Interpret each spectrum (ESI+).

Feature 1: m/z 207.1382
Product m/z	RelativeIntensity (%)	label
139.1119	100	C9H15O+ (C4H4O lost)
189.1277	90	C13H17O+ (H2O lost)
147.0806	67	C10H11O+ (C3H8O lost)
207.1381	59	C13H19O2+ (precursor)
121.1013	57	C9H13+ (C4H6O2 lost)
97.0649	39	C6H9O+
119.0858	34	C9H11+ (C4H8O2 lost)
147.1170	31	C11H15+ (C2H4O2 lost)
107.0857	31	C8H11+
109.0650	31	C7H9O+ (C6H10O lost)
165.1275	28	C11H17O+ (C2H2O lost)
133.0649	28	C9H9O+ (C4H10O lost)
93.0700	27	C7H9+
105.0699	20	C8H9+
-> The ion is C13H19O2+. Eluted at 7.2 min.

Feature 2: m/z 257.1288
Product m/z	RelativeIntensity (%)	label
257.1293	100	C15H17N2O2+ (precursor)
242.1054	55	C14H14N2O2+•
229.1337	53	C14H17N2O+ (CO lost)
228.0892	39	C13H12N2O2+•
229.0984	33	C13H13N2O2+ (C2H4 lost)
212.1074	16	C14H14NO+ (CH3NO lost)
200.0950	9	C12H12N2O+•
241.0979	8	C14H13N2O2+ (CH4 lost)
240.1024	7	C15H14NO2+ (NH3 lost)
184.1127	6	C13H14N+ (C2H3NO2 lost)
214.1076	6
201.1385	6	C13H17N2+ (C2O2 lost)
239.1207	6
213.0668	5	C12H9N2O2+ (C3H8 lost)
-> The ion is C15H17N2O2+. Eluted at 7.2 min.

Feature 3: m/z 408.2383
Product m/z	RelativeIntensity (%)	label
347.2223	100	C21H31O4+ (CH3NO2 lost)
273.1854	57	C18H25O2+
391.1716	41
211.1486	37	C16H19+
373.1608	31
255.1747	25	C18H23O+
345.1694	23	C20H25O5+ (C2H9NO lost)
391.2230	22
373.2055	21
345.2066	20	C21H29O4+ (CH5NO2 lost)
131.0857	20	C10H11+
331.1537	17	C19H23O5+ (C3H11NO lost)
313.1442	17	C19H21O4+ (C3H13NO2 lost)
327.1600	15	C20H23O4+ (C2H11NO2 lost)
-> Likely formula C22H30O6 ([M+NH4]+, ion C22H34NO6+). Eluted at 7.2 min.

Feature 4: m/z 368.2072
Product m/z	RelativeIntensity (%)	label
333.1698	100	C19H25O5+ (H2O + NH3 lost)
351.1806	79	C19H27O6+ (NH3 lost)
101.0599	68	C5H9O2+
305.1751	58	C18H25O4+ (CH5NO2 lost)
287.1645	50	C18H23O3+ (CH7NO3 lost)
315.1590	48	C19H23O4+ (2 H2O + NH3 lost)
319.1547	32	C18H23O5+ (CH7NO lost)
351.1429	29
273.1487	25	C17H21O3+ (C2H9NO3 lost)
259.1695	24	C17H23O2+
333.1327	24
245.1535	23	C16H21O2+
269.1548	21	C18H21O2+ (CH9NO4 lost)
305.1388	19	C17H21O5+ (C2H9NO lost)
-> Likely formula C19H26O6 ([M+NH4]+, ion C19H30NO6+). Eluted at 7.2 min.

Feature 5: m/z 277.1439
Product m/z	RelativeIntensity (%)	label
277.1438	100	C16H21O4+ (precursor)
139.0392	60	C7H7O3+
193.0610	49
175.0756	43	C11H11O2+
189.1278	21	C13H17O+ (C3H4O3 lost)
231.1386	21	C15H19O2+ (CH2O2 lost)
95.0493	13	C6H7O+
217.1222	12	C14H17O2+ (C2H4O2 lost)
259.1324	12	C16H19O3+ (H2O lost)
171.1384	12
245.1166	9	C15H17O3+ (CH4O lost)
107.0856	7	C8H11+
122.0600	7
171.1174	7	C13H15+
-> The ion is C16H21O4+. Eluted at 7.2 min.

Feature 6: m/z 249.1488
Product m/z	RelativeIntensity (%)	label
137.0599	100	C8H9O2+
249.1498	23	C15H21O3+ (precursor)
107.0857	18	C8H11+
231.1381	15	C15H19O2+ (H2O lost)
203.1434	12	C14H19O+ (CH2O2 lost)
81.0702	12	C6H9+
185.1328	11	C14H17+ (CH2O2 + H2O lost)
125.0598	9	C7H9O2+
111.0442	9	C6H7O2+
109.0651	9	C7H9O+
213.1278	9	C15H17O+ (2 H2O lost)
161.0963	8	C11H13O+ (C4H8O2 lost)
135.0807	7	C9H11O+
189.1276	7	C13H17O+ (C2H4O2 lost)
-> The ion is C15H21O3+. Eluted at 7.3 min.

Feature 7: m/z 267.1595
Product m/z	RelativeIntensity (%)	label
137.0599	100	C8H9O2+
267.1587	43	C15H23O4+ (precursor)
249.1490	43	C15H21O3+ (H2O lost)
123.1170	34	C9H15+
85.0286	22	C4H5O2+
107.0857	15	C8H11+
125.0599	14	C7H9O2+
203.1433	12	C14H19O+ (CH2O2 + H2O lost)
149.0963	11	C10H13O+
111.0443	10	C6H7O2+
81.0701	10	C6H9+
231.1386	10	C15H19O2+ (2 H2O lost)
185.1327	10	C14H17+ (CH6O4 lost)
151.0758	9	C9H11O2+
-> The ion is C15H23O4+. Eluted at 7.3 min.

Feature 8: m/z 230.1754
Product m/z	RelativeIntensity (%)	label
198.1491	100	C11H20NO2+ (CH4O lost)
135.1170	34	C10H15+ (C2H9NO3 lost)
153.1276	22	C10H17O+ (C2H7NO2 lost)
152.1436	17	C10H18N+ (C2H6O3 lost)
180.1385	13	C11H18NO+ (CH6O2 lost)
107.0857	8	C8H11+
170.1542	7	C10H20NO+ (C2H4O2 lost)
163.1121	7	C11H15O+ (CH9NO2 lost)
97.0649	6	C6H9O+
93.0701	5	C7H9+
81.0701	4	C6H9+
95.0856	4	C7H11+
121.1013	3
145.1014	3
-> Likely formula C12H23NO3 ([M+H]+, ion C12H24NO3+). Eluted at 7.3 min.

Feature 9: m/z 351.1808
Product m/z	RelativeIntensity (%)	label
249.1125	100	C14H17O4+
97.0286	75	C5H5O2+
351.1801	67	C19H27O6+ (precursor)
319.1544	17	C18H23O5+ (CH4O lost)
219.1020	14	C13H15O3+
129.0549	13	C6H9O3+
221.1175	12	C13H17O3+
149.0599	11	C9H9O2+
149.0962	6	C10H13O+
121.0648	5	C8H9O+
336.1763	5
333.1697	5	C19H25O5+ (H2O lost)
147.0808	5	C10H11O+
175.1125	4	C12H15O+
-> The ion is C19H27O6+. Eluted at 7.3 min.

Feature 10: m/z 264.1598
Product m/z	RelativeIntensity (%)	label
131.0494	100	C9H7O+
247.1333	70	C15H19O3+ (NH3 lost)
183.1171	68	C14H15+ (CH7NO3 lost)
95.0857	57	C7H11+
229.1227	50	C15H17O2+ (H2O + NH3 lost)
211.1121	47	C15H15O+ (2 H2O + NH3 lost)
169.0650	34	C12H9O+ (C3H13NO2 lost)
201.1277	32	C14H17O+ (CH5NO2 lost)
83.0494	29	C5H7O+
107.0494	26	C7H7O+
155.0857	20	C12H11+
129.0701	19	C10H9+
99.0806	18	C6H11O+
141.0702	17	C11H9+
-> Likely formula C15H18O3 ([M+NH4]+, ion C15H22NO3+). Eluted at 7.3 min.

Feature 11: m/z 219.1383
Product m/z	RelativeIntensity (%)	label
219.1379	100	C14H19O2+ (precursor)
149.0963	65	C10H13O+ (C4H6O lost)
131.0858	59	C10H11+ (C4H8O2 lost)
159.0808	43	C11H11O+ (C3H8O lost)
159.1172	40	C12H15+ (C2H4O2 lost)
93.0700	36	C7H9+
145.1015	27	C11H13+ (C3H6O2 lost)
105.0701	26	C8H9+
145.0646	26	C10H9O+ (C4H10O lost)
201.1276	25	C14H17O+ (H2O lost)
107.0494	25	C7H7O+
91.0545	22	C7H7+
121.1012	22	C9H13+ (C5H6O2 lost)
117.0702	22	C9H9+
-> The ion is C14H19O2+. Eluted at 7.3 min.

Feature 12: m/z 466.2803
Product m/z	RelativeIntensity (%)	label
448.2703	100	C25H38NO6+ (H2O lost)
466.2834	77	C25H40NO7+ (precursor)
431.2090	22
449.2205	17
102.0550	14	C4H8NO2+
95.0492	14	C6H7O+
413.1967	14
142.0862	13	C7H12NO2+
133.1013	12	C10H13+
234.1495	11	C14H20NO2+
109.0649	10	C7H9O+
107.0854	10	C8H11+
151.0759	10	C9H11O2+
84.0447	10	C4H6NO+
-> Ion formula probably C25H40NO7+. Eluted at 7.4 min.

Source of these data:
Source given for the study: Ocean Environmental Samples
Mass spectrometer: Q Exactive
This injection: method: Q Exactive
Data set: 220420 EcoHABMBARI0421 EnvMetabOrbi
MassIVE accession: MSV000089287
